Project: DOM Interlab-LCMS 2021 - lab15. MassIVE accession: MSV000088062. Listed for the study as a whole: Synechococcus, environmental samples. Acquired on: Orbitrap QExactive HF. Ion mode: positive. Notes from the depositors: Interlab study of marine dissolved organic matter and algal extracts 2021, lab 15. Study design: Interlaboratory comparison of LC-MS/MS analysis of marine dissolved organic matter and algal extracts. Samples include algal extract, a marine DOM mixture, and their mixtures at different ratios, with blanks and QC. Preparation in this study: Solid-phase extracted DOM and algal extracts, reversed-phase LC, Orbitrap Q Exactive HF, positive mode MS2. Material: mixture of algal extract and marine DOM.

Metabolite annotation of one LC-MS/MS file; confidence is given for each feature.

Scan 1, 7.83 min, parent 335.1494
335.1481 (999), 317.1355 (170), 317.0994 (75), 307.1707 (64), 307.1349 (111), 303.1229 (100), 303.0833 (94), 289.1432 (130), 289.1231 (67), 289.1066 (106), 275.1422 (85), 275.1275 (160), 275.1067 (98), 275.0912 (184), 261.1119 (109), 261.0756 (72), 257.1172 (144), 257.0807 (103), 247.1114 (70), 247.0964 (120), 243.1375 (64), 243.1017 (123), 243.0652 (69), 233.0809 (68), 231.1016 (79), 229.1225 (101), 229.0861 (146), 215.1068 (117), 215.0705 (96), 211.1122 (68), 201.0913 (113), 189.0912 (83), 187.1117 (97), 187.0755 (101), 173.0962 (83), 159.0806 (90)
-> Composition C18H23O6+; not identified further. Confidence 0.93.
Fragment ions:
m/z 335.1481 C18H23O6+ precursor
m/z 303.1229 C17H19O5+ (loss of CH4O)
m/z 275.0912 C15H15O5+ (loss of C3H8O)
m/z 261.1119 C15H17O4+ (loss of C3H6O2)
m/z 261.0756 C14H13O5+ (loss of C4H10O)
m/z 257.1172 C16H17O3+ (loss of C2H6O3)
m/z 257.0807 C15H13O4+ (loss of C3H10O2)
m/z 247.0964 C14H15O4+ (loss of C4H8O2)
m/z 243.1017 C15H15O3+ (loss of C3H8O3)
m/z 233.0809 C13H13O4+
m/z 231.1016 C14H15O3+
m/z 229.1225 C15H17O2+
m/z 229.0861 C14H13O3+
m/z 215.1068 C14H15O2+
m/z 215.0705 C13H11O3+
m/z 211.1122 C15H15O+
m/z 201.0913 C13H13O2+
m/z 189.0912 C12H13O2+
m/z 187.1117 C13H15O+
m/z 187.0755 C12H11O2+
m/z 173.0962 C12H13O+
m/z 159.0806 C11H11O+

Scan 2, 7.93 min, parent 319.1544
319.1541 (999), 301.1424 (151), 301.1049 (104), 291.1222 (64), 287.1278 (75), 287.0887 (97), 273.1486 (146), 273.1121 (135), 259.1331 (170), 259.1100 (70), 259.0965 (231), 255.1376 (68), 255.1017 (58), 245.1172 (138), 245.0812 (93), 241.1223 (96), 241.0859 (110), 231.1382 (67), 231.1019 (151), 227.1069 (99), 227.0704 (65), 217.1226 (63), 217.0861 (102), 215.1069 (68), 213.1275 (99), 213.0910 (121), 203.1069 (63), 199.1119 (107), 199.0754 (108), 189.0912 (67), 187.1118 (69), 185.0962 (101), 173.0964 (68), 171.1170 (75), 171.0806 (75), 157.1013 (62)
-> Composition C18H23O5+; not identified further. Confidence 0.99.
Fragment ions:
m/z 319.1541 C18H23O5+ precursor
m/z 287.1278 C17H19O4+ (loss of CH4O)
m/z 273.1486 C17H21O3+ (loss of CH2O2)
m/z 273.1121 C16H17O4+ (loss of C2H6O)
m/z 259.1331 C16H19O3+ (loss of C2H4O2)
m/z 259.0965 C15H15O4+ (loss of C3H8O)
m/z 255.1017 C16H15O3+ (loss of C2H8O2)
m/z 245.1172 C15H17O3+ (loss of C3H6O2)
m/z 245.0812 C14H13O4+ (loss of C4H10O)
m/z 241.1223 C16H17O2+ (loss of C2H6O3)
m/z 241.0859 C15H13O3+ (loss of C3H10O2)
m/z 231.1382 C15H19O2+ (loss of C3H4O3)
m/z 231.1019 C14H15O3+ (loss of C4H8O2)
m/z 227.1069 C15H15O2+ (loss of C3H8O3)
m/z 217.1226 C14H17O2+
m/z 217.0861 C13H13O3+
m/z 215.1069 C14H15O2+
m/z 213.1275 C15H17O+
m/z 213.0910 C14H13O2+
m/z 203.1069 C13H15O2+
m/z 199.1119 C14H15O+
m/z 199.0754 C13H11O2+
m/z 189.0912 C12H13O2+
m/z 187.1118 C13H15O+
m/z 185.0962 C13H13O+
m/z 173.0964 C12H13O+
m/z 171.1170 C13H15+
m/z 171.0806 C12H11O+
m/z 157.1013 C12H13+

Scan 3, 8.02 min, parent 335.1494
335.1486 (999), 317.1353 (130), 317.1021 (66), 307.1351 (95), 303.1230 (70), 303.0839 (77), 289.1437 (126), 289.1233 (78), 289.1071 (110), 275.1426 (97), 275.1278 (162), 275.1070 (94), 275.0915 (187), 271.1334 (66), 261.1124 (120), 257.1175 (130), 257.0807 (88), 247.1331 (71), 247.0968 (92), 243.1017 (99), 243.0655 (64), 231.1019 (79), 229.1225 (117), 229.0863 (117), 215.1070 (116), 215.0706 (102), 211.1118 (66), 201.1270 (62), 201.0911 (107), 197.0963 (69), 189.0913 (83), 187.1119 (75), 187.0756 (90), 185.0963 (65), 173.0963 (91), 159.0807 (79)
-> Composition C18H23O6+; not identified further. Confidence 0.94.
Fragment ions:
m/z 335.1486 C18H23O6+ precursor
m/z 303.1230 C17H19O5+ (loss of CH4O)
m/z 289.1437 C17H21O4+ (loss of CH2O2)
m/z 289.1071 C16H17O5+ (loss of C2H6O)
m/z 275.1278 C16H19O4+ (loss of C2H4O2)
m/z 275.0915 C15H15O5+ (loss of C3H8O)
m/z 271.1334 C17H19O3+ (loss of CH2O2 + H2O)
m/z 261.1124 C15H17O4+ (loss of C3H6O2)
m/z 257.1175 C16H17O3+ (loss of C2H6O3)
m/z 257.0807 C15H13O4+ (loss of C3H10O2)
m/z 247.1331 C15H19O3+ (loss of C3H4O3)
m/z 247.0968 C14H15O4+ (loss of C4H8O2)
m/z 243.1017 C15H15O3+ (loss of C3H8O3)
m/z 231.1019 C14H15O3+
m/z 229.1225 C15H17O2+
m/z 229.0863 C14H13O3+
m/z 215.1070 C14H15O2+
m/z 215.0706 C13H11O3+
m/z 211.1118 C15H15O+
m/z 201.1270 C14H17O+
m/z 201.0911 C13H13O2+
m/z 197.0963 C14H13O+
m/z 189.0913 C12H13O2+
m/z 187.1119 C13H15O+
m/z 187.0756 C12H11O2+
m/z 185.0963 C13H13O+
m/z 173.0963 C12H13O+
m/z 159.0807 C11H11O+

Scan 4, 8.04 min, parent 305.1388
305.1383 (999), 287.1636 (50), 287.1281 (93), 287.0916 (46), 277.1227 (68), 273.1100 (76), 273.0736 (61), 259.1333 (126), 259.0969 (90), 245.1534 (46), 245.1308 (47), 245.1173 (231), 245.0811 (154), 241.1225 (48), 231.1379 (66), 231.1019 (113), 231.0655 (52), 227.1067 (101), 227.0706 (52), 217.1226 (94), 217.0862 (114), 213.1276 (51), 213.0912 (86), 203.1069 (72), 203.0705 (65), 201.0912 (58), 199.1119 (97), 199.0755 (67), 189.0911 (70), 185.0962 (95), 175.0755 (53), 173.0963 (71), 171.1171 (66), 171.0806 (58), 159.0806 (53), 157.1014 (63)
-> Composition C17H21O5+; not identified further. Confidence 1.00.
Fragment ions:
m/z 305.1383 C17H21O5+ precursor
m/z 287.1281 C17H19O4+ (loss of H2O)
m/z 259.1333 C16H19O3+ (loss of CH2O2)
m/z 259.0969 C15H15O4+ (loss of C2H6O)
m/z 245.1173 C15H17O3+ (loss of C2H4O2)
m/z 245.0811 C14H13O4+ (loss of C3H8O)
m/z 241.1225 C16H17O2+ (loss of CH2O2 + H2O)
m/z 231.1379 C15H19O2+ (loss of C2H2O3)
m/z 231.1019 C14H15O3+ (loss of C3H6O2)
m/z 231.0655 C13H11O4+ (loss of C4H10O)
m/z 227.1067 C15H15O2+ (loss of C2H6O3)
m/z 227.0706 C14H11O3+ (loss of C3H10O2)
m/z 217.1226 C14H17O2+ (loss of C3H4O3)
m/z 217.0862 C13H13O3+ (loss of C4H8O2)
m/z 213.1276 C15H17O+ (loss of C2H4O4)
m/z 213.0912 C14H13O2+ (loss of C3H8O3)
m/z 203.1069 C13H15O2+
m/z 203.0705 C12H11O3+
m/z 201.0912 C13H13O2+
m/z 199.1119 C14H15O+
m/z 199.0755 C13H11O2+
m/z 189.0911 C12H13O2+
m/z 185.0962 C13H13O+
m/z 175.0755 C11H11O2+
m/z 173.0963 C12H13O+
m/z 171.1171 C13H15+
m/z 171.0806 C12H11O+
m/z 159.0806 C11H11O+
m/z 157.1014 C12H13+

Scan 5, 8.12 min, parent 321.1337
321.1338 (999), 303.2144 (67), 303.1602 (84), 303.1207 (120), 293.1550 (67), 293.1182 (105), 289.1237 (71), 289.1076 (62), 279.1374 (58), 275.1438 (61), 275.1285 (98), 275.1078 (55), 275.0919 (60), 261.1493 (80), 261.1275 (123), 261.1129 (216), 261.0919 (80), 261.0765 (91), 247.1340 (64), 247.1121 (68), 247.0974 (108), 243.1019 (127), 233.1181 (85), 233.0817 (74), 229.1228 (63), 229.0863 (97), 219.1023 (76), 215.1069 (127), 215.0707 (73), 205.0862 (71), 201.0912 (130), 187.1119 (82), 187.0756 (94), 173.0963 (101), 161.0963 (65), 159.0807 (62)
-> Likely formula C17H20O6 ([M+H]+, ion C17H21O6+). Confidence 0.71.
Fragment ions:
m/z 321.1338 C17H21O6+ precursor
m/z 289.1076 C16H17O5+ (loss of CH4O)
m/z 275.1285 C16H19O4+ (loss of CH2O2)
m/z 275.0919 C15H15O5+ (loss of C2H6O)
m/z 261.1129 C15H17O4+ (loss of C2H4O2)
m/z 261.0765 C14H13O5+ (loss of C3H8O)
m/z 247.1340 C15H19O3+ (loss of C2H2O3)
m/z 247.0974 C14H15O4+ (loss of C3H6O2)
m/z 243.1019 C15H15O3+ (loss of C2H6O3)
m/z 233.1181 C14H17O3+ (loss of C3H4O3)
m/z 233.0817 C13H13O4+ (loss of C4H8O2)
m/z 229.1228 C15H17O2+ (loss of C2H4O4)
m/z 229.0863 C14H13O3+ (loss of C3H8O3)
m/z 219.1023 C13H15O3+
m/z 215.1069 C14H15O2+
m/z 215.0707 C13H11O3+
m/z 205.0862 C12H13O3+
m/z 201.0912 C13H13O2+
m/z 187.1119 C13H15O+
m/z 187.0756 C12H11O2+
m/z 173.0963 C12H13O+
m/z 161.0963 C11H13O+
m/z 159.0807 C11H11O+

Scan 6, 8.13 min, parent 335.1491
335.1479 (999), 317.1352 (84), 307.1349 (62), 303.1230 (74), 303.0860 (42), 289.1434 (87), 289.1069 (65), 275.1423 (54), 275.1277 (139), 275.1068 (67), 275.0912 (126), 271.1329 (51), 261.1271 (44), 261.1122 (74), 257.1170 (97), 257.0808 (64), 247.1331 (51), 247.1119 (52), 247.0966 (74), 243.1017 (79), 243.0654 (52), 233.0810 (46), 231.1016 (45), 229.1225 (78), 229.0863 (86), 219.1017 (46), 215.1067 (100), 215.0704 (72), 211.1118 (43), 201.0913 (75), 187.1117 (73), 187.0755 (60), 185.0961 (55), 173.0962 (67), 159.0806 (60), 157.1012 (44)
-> Composition C18H23O6+; not identified further. Confidence 0.99.
Fragment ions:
m/z 335.1479 C18H23O6+ precursor
m/z 303.1230 C17H19O5+ (loss of CH4O)
m/z 289.1434 C17H21O4+ (loss of CH2O2)
m/z 289.1069 C16H17O5+ (loss of C2H6O)
m/z 275.1277 C16H19O4+ (loss of C2H4O2)
m/z 271.1329 C17H19O3+ (loss of CH2O2 + H2O)
m/z 261.1122 C15H17O4+ (loss of C3H6O2)
m/z 257.1170 C16H17O3+ (loss of C2H6O3)
m/z 257.0808 C15H13O4+ (loss of C3H10O2)
m/z 247.1331 C15H19O3+ (loss of C3H4O3)
m/z 247.0966 C14H15O4+ (loss of C4H8O2)
m/z 243.1017 C15H15O3+ (loss of C3H8O3)
m/z 233.0810 C13H13O4+
m/z 231.1016 C14H15O3+
m/z 229.1225 C15H17O2+
m/z 229.0863 C14H13O3+
m/z 219.1017 C13H15O3+
m/z 215.1067 C14H15O2+
m/z 215.0704 C13H11O3+
m/z 211.1118 C15H15O+
m/z 201.0913 C13H13O2+
m/z 187.1117 C13H15O+
m/z 187.0755 C12H11O2+
m/z 185.0961 C13H13O+
m/z 173.0962 C12H13O+
m/z 159.0806 C11H11O+
m/z 157.1012 C12H13+

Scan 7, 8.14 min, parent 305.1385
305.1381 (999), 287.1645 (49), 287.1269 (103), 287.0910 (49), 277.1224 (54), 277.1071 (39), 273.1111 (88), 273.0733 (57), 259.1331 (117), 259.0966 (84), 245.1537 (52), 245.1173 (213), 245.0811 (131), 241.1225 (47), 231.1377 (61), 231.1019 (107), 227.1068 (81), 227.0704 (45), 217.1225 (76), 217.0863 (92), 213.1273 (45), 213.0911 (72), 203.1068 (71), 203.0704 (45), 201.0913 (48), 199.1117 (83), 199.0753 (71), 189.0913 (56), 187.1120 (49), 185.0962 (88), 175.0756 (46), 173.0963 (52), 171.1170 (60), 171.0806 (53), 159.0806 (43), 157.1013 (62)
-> Composition C17H21O5+; not identified further. Confidence 1.00.
Fragment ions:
m/z 305.1381 C17H21O5+ precursor
m/z 277.1071 C15H17O5+ (loss of C2H4)
m/z 259.1331 C16H19O3+ (loss of CH2O2)
m/z 259.0966 C15H15O4+ (loss of C2H6O)
m/z 245.1173 C15H17O3+ (loss of C2H4O2)
m/z 245.0811 C14H13O4+ (loss of C3H8O)
m/z 241.1225 C16H17O2+ (loss of CH2O2 + H2O)
m/z 231.1377 C15H19O2+ (loss of C2H2O3)
m/z 231.1019 C14H15O3+ (loss of C3H6O2)
m/z 227.1068 C15H15O2+ (loss of C2H6O3)
m/z 227.0704 C14H11O3+ (loss of C3H10O2)
m/z 217.1225 C14H17O2+ (loss of C3H4O3)
m/z 217.0863 C13H13O3+ (loss of C4H8O2)
m/z 213.1273 C15H17O+ (loss of C2H4O4)
m/z 213.0911 C14H13O2+ (loss of C3H8O3)
m/z 203.1068 C13H15O2+
m/z 203.0704 C12H11O3+
m/z 201.0913 C13H13O2+
m/z 199.1117 C14H15O+
m/z 199.0753 C13H11O2+
m/z 189.0913 C12H13O2+
m/z 187.1120 C13H15O+
m/z 185.0962 C13H13O+
m/z 175.0756 C11H11O2+
m/z 173.0963 C12H13O+
m/z 171.1170 C13H15+
m/z 171.0806 C12H11O+
m/z 159.0806 C11H11O+
m/z 157.1013 C12H13+

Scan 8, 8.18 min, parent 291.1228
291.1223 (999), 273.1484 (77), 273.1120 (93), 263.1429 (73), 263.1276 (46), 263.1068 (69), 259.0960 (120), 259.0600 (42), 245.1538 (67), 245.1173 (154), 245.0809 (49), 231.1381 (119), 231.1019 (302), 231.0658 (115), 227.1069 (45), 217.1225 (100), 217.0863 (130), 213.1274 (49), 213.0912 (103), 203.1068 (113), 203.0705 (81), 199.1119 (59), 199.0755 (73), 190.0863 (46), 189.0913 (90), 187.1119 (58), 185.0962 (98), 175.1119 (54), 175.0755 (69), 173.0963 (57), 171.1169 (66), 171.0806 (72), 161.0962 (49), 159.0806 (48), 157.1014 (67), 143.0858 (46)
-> Composition C16H19O5+; not identified further. Confidence 1.00.
Fragment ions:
m/z 291.1223 C16H19O5+ precursor
m/z 273.1120 C16H17O4+ (loss of H2O)
m/z 263.1276 C15H19O4+ (loss of CO)
m/z 245.1173 C15H17O3+ (loss of CH2O2)
m/z 245.0809 C14H13O4+ (loss of C2H6O)
m/z 231.1019 C14H15O3+ (loss of C2H4O2)
m/z 231.0658 C13H11O4+ (loss of C3H8O)
m/z 227.1069 C15H15O2+ (loss of CH2O2 + H2O)
m/z 217.1225 C14H17O2+ (loss of C2H2O3)
m/z 217.0863 C13H13O3+ (loss of C3H6O2)
m/z 213.1274 C15H17O+ (loss of CH2O4)
m/z 213.0912 C14H13O2+ (loss of C2H6O3)
m/z 203.1068 C13H15O2+ (loss of C3H4O3)
m/z 203.0705 C12H11O3+ (loss of C4H8O2)
m/z 199.1119 C14H15O+ (loss of C2H4O4)
m/z 199.0755 C13H11O2+ (loss of C3H8O3)
m/z 189.0913 C12H13O2+
m/z 187.1119 C13H15O+
m/z 185.0962 C13H13O+
m/z 175.1119 C12H15O+
m/z 175.0755 C11H11O2+
m/z 173.0963 C12H13O+
m/z 171.1169 C13H15+
m/z 171.0806 C12H11O+
m/z 161.0962 C11H13O+
m/z 159.0806 C11H11O+
m/z 157.1014 C12H13+
m/z 143.0858 C11H11+

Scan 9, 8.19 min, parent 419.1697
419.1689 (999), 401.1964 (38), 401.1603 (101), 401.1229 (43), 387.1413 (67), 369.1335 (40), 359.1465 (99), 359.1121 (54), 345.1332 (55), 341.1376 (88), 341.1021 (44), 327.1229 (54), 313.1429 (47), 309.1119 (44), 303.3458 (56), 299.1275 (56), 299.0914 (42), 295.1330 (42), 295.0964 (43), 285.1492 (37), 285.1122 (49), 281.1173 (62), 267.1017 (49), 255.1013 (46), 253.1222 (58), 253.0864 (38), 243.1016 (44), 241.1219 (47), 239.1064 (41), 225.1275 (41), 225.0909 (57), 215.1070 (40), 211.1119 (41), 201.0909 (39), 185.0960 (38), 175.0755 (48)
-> Composition C22H27O8+; not identified further. Confidence 0.94.
Fragment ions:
m/z 419.1689 C22H27O8+ precursor
m/z 401.1603 C22H25O7+ (loss of H2O)
m/z 369.1335 C21H21O6+ (loss of CH6O2)
m/z 345.1332 C19H21O6+ (loss of C3H6O2)
m/z 341.1021 C19H17O6+ (loss of C3H10O2)
m/z 327.1229 C19H19O5+ (loss of C3H8O3)
m/z 299.0914 C17H15O5+
m/z 295.1330 C19H19O3+
m/z 285.1492 C18H21O3+
m/z 285.1122 C17H17O4+
m/z 281.1173 C18H17O3+
m/z 267.1017 C17H15O3+
m/z 255.1013 C16H15O3+
m/z 253.1222 C17H17O2+
m/z 253.0864 C16H13O3+
m/z 243.1016 C15H15O3+
m/z 239.1064 C16H15O2+
m/z 225.1275 C16H17O+
m/z 225.0909 C15H13O2+
m/z 215.1070 C14H15O2+
m/z 211.1119 C15H15O+
m/z 201.0909 C13H13O2+
m/z 185.0960 C13H13O+
m/z 175.0755 C11H11O2+

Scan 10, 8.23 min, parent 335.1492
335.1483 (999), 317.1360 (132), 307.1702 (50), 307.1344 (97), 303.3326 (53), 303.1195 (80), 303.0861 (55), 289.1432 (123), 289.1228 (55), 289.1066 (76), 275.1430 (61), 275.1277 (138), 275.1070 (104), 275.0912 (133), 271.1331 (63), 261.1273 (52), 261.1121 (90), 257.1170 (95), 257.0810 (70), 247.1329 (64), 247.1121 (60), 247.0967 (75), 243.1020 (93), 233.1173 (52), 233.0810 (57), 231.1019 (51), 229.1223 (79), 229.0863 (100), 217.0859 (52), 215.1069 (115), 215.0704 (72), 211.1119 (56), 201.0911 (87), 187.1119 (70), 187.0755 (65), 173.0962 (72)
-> Composition C18H23O6+; not identified further. Confidence 0.98.
Fragment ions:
m/z 335.1483 C18H23O6+ precursor
m/z 275.1277 C16H19O4+ (loss of C2H4O2)
m/z 275.0912 C15H15O5+ (loss of C3H8O)
m/z 271.1331 C17H19O3+ (loss of CH2O2 + H2O)
m/z 261.1121 C15H17O4+ (loss of C3H6O2)
m/z 257.1170 C16H17O3+ (loss of C2H6O3)
m/z 257.0810 C15H13O4+ (loss of C3H10O2)
m/z 247.1329 C15H19O3+ (loss of C3H4O3)
m/z 247.0967 C14H15O4+ (loss of C4H8O2)
m/z 243.1020 C15H15O3+ (loss of C3H8O3)
m/z 233.1173 C14H17O3+
m/z 233.0810 C13H13O4+
m/z 231.1019 C14H15O3+
m/z 229.1223 C15H17O2+
m/z 229.0863 C14H13O3+
m/z 217.0859 C13H13O3+
m/z 215.1069 C14H15O2+
m/z 215.0704 C13H11O3+
m/z 211.1119 C15H15O+
m/z 201.0911 C13H13O2+
m/z 187.1119 C13H15O+
m/z 187.0755 C12H11O2+
m/z 173.0962 C12H13O+

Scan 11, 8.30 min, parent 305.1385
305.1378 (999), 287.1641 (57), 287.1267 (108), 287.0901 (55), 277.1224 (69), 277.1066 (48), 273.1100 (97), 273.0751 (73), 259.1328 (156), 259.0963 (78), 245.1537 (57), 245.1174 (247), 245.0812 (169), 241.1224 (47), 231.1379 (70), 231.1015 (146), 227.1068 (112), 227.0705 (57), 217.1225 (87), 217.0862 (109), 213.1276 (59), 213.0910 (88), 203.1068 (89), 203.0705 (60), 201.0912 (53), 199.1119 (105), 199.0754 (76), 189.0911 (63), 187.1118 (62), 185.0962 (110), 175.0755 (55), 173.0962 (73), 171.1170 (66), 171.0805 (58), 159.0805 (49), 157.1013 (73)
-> Composition C17H21O5+; not identified further. Confidence 1.00.
Fragment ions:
m/z 305.1378 C17H21O5+ precursor
m/z 259.1328 C16H19O3+ (loss of CH2O2)
m/z 259.0963 C15H15O4+ (loss of C2H6O)
m/z 245.1174 C15H17O3+ (loss of C2H4O2)
m/z 245.0812 C14H13O4+ (loss of C3H8O)
m/z 241.1224 C16H17O2+ (loss of CH2O2 + H2O)
m/z 231.1379 C15H19O2+ (loss of C2H2O3)
m/z 231.1015 C14H15O3+ (loss of C3H6O2)
m/z 227.1068 C15H15O2+ (loss of C2H6O3)
m/z 227.0705 C14H11O3+ (loss of C3H10O2)
m/z 217.1225 C14H17O2+ (loss of C3H4O3)
m/z 217.0862 C13H13O3+ (loss of C4H8O2)
m/z 213.1276 C15H17O+ (loss of C2H4O4)
m/z 213.0910 C14H13O2+ (loss of C3H8O3)
m/z 203.1068 C13H15O2+
m/z 203.0705 C12H11O3+
m/z 201.0912 C13H13O2+
m/z 199.1119 C14H15O+
m/z 199.0754 C13H11O2+
m/z 189.0911 C12H13O2+
m/z 187.1118 C13H15O+
m/z 185.0962 C13H13O+
m/z 175.0755 C11H11O2+
m/z 173.0962 C12H13O+
m/z 171.1170 C13H15+
m/z 171.0805 C12H11O+
m/z 159.0805 C11H11O+
m/z 157.1013 C12H13+

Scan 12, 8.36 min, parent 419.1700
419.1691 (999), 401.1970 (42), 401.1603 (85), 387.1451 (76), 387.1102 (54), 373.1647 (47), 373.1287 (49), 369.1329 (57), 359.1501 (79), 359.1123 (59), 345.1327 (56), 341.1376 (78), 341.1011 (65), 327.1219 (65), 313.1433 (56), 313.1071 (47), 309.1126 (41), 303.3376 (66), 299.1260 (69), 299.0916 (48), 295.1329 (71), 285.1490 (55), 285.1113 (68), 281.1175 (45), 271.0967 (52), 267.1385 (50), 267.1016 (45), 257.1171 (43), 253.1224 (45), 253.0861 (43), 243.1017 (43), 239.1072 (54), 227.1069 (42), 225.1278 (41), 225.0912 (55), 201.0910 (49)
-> Composition C22H27O8+; not identified further. Confidence 0.98.
Fragment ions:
m/z 419.1691 C22H27O8+ precursor
m/z 401.1603 C22H25O7+ (loss of H2O)
m/z 387.1451 C21H23O7+ (loss of CH4O)
m/z 373.1647 C21H25O6+ (loss of CH2O2)
m/z 373.1287 C20H21O7+ (loss of C2H6O)
m/z 359.1501 C20H23O6+ (loss of C2H4O2)
m/z 313.1071 C18H17O5+
m/z 309.1126 C19H17O4+
m/z 299.0916 C17H15O5+
m/z 295.1329 C19H19O3+
m/z 285.1490 C18H21O3+
m/z 281.1175 C18H17O3+
m/z 271.0967 C16H15O4+
m/z 267.1385 C18H19O2+
m/z 267.1016 C17H15O3+
m/z 257.1171 C16H17O3+
m/z 253.1224 C17H17O2+
m/z 253.0861 C16H13O3+
m/z 243.1017 C15H15O3+
m/z 239.1072 C16H15O2+
m/z 227.1069 C15H15O2+
m/z 225.1278 C16H17O+
m/z 225.0912 C15H13O2+
m/z 201.0910 C13H13O2+

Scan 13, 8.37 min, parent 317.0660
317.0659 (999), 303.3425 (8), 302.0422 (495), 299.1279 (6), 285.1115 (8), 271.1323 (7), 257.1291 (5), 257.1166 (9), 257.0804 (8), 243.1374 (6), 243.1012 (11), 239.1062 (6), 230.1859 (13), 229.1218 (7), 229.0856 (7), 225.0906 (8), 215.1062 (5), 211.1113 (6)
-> Composition C16H13O7+; not identified further. Likely class: Flavonoids. Confidence 1.00.
Fragment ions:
m/z 317.0659 C16H13O7+ precursor
m/z 302.0422 C15H10O7+•

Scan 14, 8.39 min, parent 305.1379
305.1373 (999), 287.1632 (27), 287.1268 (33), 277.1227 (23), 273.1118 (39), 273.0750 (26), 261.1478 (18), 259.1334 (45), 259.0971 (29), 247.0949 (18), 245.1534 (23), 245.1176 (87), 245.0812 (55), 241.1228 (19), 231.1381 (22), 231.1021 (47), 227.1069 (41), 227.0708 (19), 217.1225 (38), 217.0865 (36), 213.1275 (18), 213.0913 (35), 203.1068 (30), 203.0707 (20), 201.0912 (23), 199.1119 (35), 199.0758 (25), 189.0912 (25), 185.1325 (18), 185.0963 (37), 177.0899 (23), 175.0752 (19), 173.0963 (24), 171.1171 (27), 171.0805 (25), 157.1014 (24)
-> No annotation.

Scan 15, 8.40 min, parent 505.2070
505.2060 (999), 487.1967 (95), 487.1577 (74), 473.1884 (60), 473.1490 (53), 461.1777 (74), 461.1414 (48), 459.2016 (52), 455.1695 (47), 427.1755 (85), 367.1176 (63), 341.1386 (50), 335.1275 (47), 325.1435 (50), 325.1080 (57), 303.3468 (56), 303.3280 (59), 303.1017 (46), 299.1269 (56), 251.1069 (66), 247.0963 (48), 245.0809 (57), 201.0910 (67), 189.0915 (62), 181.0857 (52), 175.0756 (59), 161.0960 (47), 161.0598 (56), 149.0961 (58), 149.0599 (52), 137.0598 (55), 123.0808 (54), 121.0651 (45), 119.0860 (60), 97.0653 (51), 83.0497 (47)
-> Composition C26H33O10+; not identified further. Confidence 0.94.
Fragment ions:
m/z 505.2060 C26H33O10+ precursor
m/z 487.1967 C26H31O9+ (loss of H2O)
m/z 459.2016 C25H31O8+ (loss of CH2O2)
m/z 427.1755 C24H27O7+ (loss of C2H6O3)
m/z 341.1386 C20H21O5+
m/z 325.1435 C20H21O4+
m/z 325.1080 C19H17O5+
m/z 251.1069 C17H15O2+
m/z 247.0963 C14H15O4+
m/z 245.0809 C14H13O4+
m/z 201.0910 C13H13O2+
m/z 189.0915 C12H13O2+
m/z 181.0857 C10H13O3+
m/z 175.0756 C11H11O2+
m/z 161.0960 C11H13O+
m/z 161.0598 C10H9O2+
m/z 149.0961 C10H13O+
m/z 149.0599 C9H9O2+
m/z 137.0598 C8H9O2+
m/z 123.0808 C8H11O+
m/z 121.0651 C8H9O+
m/z 119.0860 C9H11+
m/z 97.0653 C6H9O+
m/z 83.0497 C5H7O+

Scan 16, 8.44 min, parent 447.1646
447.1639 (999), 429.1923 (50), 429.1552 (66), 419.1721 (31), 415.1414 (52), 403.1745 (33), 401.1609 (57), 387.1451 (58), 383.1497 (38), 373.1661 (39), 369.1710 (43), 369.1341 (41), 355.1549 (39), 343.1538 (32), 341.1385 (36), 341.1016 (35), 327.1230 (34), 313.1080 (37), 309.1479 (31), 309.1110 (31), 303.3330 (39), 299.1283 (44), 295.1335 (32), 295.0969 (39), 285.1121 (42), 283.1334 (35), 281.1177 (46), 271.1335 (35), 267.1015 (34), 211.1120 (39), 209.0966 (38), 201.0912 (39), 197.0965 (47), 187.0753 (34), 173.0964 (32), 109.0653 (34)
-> Best ion formula, uncertain: C23H27O9+. Confidence 0.89.
Fragment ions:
m/z 447.1639 C23H27O9+ precursor
m/z 429.1552 C23H25O8+ (loss of H2O)
m/z 419.1721 C22H27O8+ (loss of CO)
m/z 401.1609 C22H25O7+ (loss of CH2O2)
m/z 387.1451 C21H23O7+ (loss of C2H4O2)
m/z 383.1497 C22H23O6+ (loss of CH2O2 + H2O)
m/z 373.1661 C21H25O6+ (loss of C2H2O3)
m/z 369.1710 C22H25O5+ (loss of CH2O4)
m/z 369.1341 C21H21O6+ (loss of C2H6O3)
m/z 355.1549 C21H23O5+ (loss of C2H4O4)
m/z 341.1385 C20H21O5+
m/z 327.1230 C19H19O5+
m/z 313.1080 C18H17O5+
m/z 299.1283 C18H19O4+
m/z 295.1335 C19H19O3+
m/z 295.0969 C18H15O4+
m/z 285.1121 C17H17O4+
m/z 283.1334 C18H19O3+
m/z 281.1177 C18H17O3+
m/z 271.1335 C17H19O3+
m/z 267.1015 C17H15O3+
m/z 211.1120 C15H15O+
m/z 209.0966 C15H13O+
m/z 201.0912 C13H13O2+
m/z 197.0965 C14H13O+
m/z 187.0753 C12H11O2+
m/z 173.0964 C12H13O+
m/z 109.0653 C7H9O+

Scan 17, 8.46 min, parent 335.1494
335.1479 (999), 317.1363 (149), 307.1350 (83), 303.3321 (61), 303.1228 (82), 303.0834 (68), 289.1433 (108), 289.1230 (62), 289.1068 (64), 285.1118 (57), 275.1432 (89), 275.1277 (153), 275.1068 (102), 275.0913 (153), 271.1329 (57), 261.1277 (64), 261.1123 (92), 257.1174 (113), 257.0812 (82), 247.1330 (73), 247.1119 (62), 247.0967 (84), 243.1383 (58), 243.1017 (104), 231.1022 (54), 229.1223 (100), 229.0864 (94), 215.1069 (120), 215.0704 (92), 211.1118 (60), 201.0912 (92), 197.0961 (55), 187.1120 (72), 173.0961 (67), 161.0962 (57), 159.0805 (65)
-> Composition C18H23O6+; not identified further. Confidence 0.99.
Fragment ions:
m/z 335.1479 C18H23O6+ precursor
m/z 303.1228 C17H19O5+ (loss of CH4O)
m/z 289.1433 C17H21O4+ (loss of CH2O2)
m/z 275.1277 C16H19O4+ (loss of C2H4O2)
m/z 275.0913 C15H15O5+ (loss of C3H8O)
m/z 271.1329 C17H19O3+ (loss of CH2O2 + H2O)
m/z 261.1123 C15H17O4+ (loss of C3H6O2)
m/z 257.1174 C16H17O3+ (loss of C2H6O3)
m/z 257.0812 C15H13O4+ (loss of C3H10O2)
m/z 247.1330 C15H19O3+ (loss of C3H4O3)
m/z 247.0967 C14H15O4+ (loss of C4H8O2)
m/z 243.1383 C16H19O2+ (loss of C2H4O4)
m/z 243.1017 C15H15O3+ (loss of C3H8O3)
m/z 231.1022 C14H15O3+
m/z 229.1223 C15H17O2+
m/z 229.0864 C14H13O3+
m/z 215.1069 C14H15O2+
m/z 215.0704 C13H11O3+
m/z 211.1118 C15H15O+
m/z 201.0912 C13H13O2+
m/z 197.0961 C14H13O+
m/z 187.1120 C13H15O+
m/z 173.0961 C12H13O+
m/z 161.0962 C11H13O+
m/z 159.0805 C11H11O+

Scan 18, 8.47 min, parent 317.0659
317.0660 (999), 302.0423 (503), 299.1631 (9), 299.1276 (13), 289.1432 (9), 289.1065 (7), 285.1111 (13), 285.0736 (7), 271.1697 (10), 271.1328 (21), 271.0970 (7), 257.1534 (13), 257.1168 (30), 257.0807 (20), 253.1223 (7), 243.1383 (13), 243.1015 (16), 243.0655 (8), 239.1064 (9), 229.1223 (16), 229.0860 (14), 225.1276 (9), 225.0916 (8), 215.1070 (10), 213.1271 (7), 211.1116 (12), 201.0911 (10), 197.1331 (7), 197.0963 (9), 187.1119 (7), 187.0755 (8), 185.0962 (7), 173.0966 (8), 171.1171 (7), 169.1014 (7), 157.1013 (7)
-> Composition C16H13O7+; not identified further. Confidence 0.99.
Fragment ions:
m/z 317.0660 C16H13O7+ precursor
m/z 302.0423 C15H10O7+•
